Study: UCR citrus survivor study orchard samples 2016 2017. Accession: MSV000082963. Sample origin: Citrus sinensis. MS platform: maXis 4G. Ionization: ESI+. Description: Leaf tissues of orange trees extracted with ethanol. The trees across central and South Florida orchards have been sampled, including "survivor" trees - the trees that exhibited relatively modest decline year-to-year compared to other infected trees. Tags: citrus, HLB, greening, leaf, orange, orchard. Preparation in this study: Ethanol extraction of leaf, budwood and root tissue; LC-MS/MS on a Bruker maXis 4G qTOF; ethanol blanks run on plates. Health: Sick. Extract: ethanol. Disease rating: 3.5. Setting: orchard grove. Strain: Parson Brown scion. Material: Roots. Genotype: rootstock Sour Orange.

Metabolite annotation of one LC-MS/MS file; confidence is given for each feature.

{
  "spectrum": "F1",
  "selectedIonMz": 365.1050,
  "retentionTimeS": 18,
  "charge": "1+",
  "data": [[120.983,26],[160.076,27],[185.042,70,"C6H10NaO5+"],[189.007,26],[203.052,451,"C6H12NaO6+"],[204.053,36],[205.060,36],[215.017,43,"C6H8NaO7+"],[219.021,38],[248.990,25],[281.076,34],[320.021,29],[322.132,94],[365.106,999,"C12H22NaO11+ (precursor)"]]
}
Ion formula C12H22NaO11+; adduct and structure open.

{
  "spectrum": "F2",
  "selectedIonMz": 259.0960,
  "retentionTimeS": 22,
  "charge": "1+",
  "data": [[153.069,41,"C12H9+"],[161.062,44],[163.046,28],[173.059,33,"C11H9O2+"],[181.074,32],[189.054,37,"C11H9O3+"],[205.048,81,"C11H9O4+"],[217.051,118,"C12H9O4+"],[227.073,121],[229.048,252,"C13H9O4+"],[230.051,46],[231.057,51],[244.078,69],[259.095,999,"C15H15O4+ (precursor)"]]
}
Ion formula C15H15O4+; adduct and structure open.
Candidates for C15H14O4 [M+H]+, with the chance of each: 7% 5-Methoxyseselin, COc1cc2c(c3oc(=O)ccc13)C=CC(C)(C)O2 | 5% 4-methoxy-8,8-dimethylpyrano[2,3-f]chromen-2-one, COc1cc(=O)oc2c3c(ccc12)OC(C)(C)C=C3 | 3% Alloxanthoxyletin, COc1cc2oc(=O)ccc2c2c1C=CC(C)(C)O2 | 85% not listed

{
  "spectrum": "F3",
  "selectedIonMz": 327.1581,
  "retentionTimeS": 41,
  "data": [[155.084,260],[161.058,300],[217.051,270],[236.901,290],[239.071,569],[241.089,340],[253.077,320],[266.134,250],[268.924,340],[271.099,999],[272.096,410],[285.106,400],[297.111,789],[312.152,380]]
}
Not annotated.

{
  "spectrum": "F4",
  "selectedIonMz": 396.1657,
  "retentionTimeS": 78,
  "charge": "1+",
  "data": [[84.879,11],[175.062,51],[176.068,12],[189.076,39],[190.085,134,"C11H12NO2+"],[191.090,35],[216.100,37],[232.095,18],[234.061,24],[234.113,999,"C13H16NO3+"],[235.114,117],[236.117,27],[394.148,14],[396.165,555,"C19H26NO8+ (precursor)"]]
}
Ion C19H26NO8+, likely [M+H]+ of C19H25NO8; structure open.
Candidates for C19H25NO8 [M+H]+, with the chance of each: 12% CC(O)Cc1cc(=O)c2cc(OC3OC(CO)C(O)C(O)C3O)ccc2n1C (in silico) | 88% not listed

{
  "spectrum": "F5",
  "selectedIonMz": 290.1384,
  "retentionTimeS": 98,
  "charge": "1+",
  "data": [[144.080,28,"C10H10N+"],[172.076,91,"C11H10NO+"],[200.070,45,"C12H10NO2+"],[202.086,172,"C12H12NO2+"],[216.101,34,"C13H14NO2+"],[230.117,267,"C14H16NO2+"],[231.118,20],[232.097,19,"C13H14NO3+"],[239.095,19],[244.134,26,"C15H18NO2+"],[260.126,23,"C15H18NO3+"],[272.128,108,"C16H18NO3+"],[273.133,21],[290.139,999,"C16H20NO4+ (precursor)"]]
}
Ion C16H20NO4+, likely [M+H]+ of C16H19NO4; structure open. Class: Quinolines and derivatives.

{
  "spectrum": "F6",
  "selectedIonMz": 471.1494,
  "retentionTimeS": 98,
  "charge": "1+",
  "data": [[85.028,98,"C4H5O2+"],[103.053,51],[111.045,75,"C6H7O2+"],[129.056,63,"C6H9O3+"],[131.050,67,"C9H7O+"],[132.055,55],[135.055,48],[147.063,51],[163.038,999,"C9H7O3+"],[164.043,157],[325.090,712,"C15H17O8+"],[363.053,47,"C13H15O12+"],[399.444,47],[435.127,77,"C21H23O10+"]]
}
Ion C21H27O12+, likely [M+H]+ of C21H26O12; structure open.
Candidates for C21H26O12 [M+H]+, with the chance of each: 43% CC1OC(OCC2OC(Oc3ccc4ccc(=O)oc4c3)C(O)C(O)C2O)C(O)C(O)C1O | 6% CC1OC(OC2C(Oc3ccc4ccc(=O)oc4c3)OC(CO)C(O)C2O)C(O)C(O)C1O | 51% not listed

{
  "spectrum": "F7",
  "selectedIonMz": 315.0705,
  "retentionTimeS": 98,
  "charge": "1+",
  "data": [[101.021,44],[105.033,999,"C7H5O+"],[106.040,61],[123.045,134,"C7H7O2+"],[124.052,48],[129.016,46],[147.032,59],[149.060,174,"C9H9O2+"],[165.035,54],[191.047,35],[273.090,34],[279.057,55],[297.061,48,"C13H13O8+"],[313.144,48]]
}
Ion formula C13H15O9+; adduct and structure open. Another ion of the same compound would help confirm this.

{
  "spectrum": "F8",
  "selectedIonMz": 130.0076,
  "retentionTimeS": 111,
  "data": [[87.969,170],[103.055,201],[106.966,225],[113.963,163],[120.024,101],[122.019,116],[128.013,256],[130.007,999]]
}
No confident match or formula.
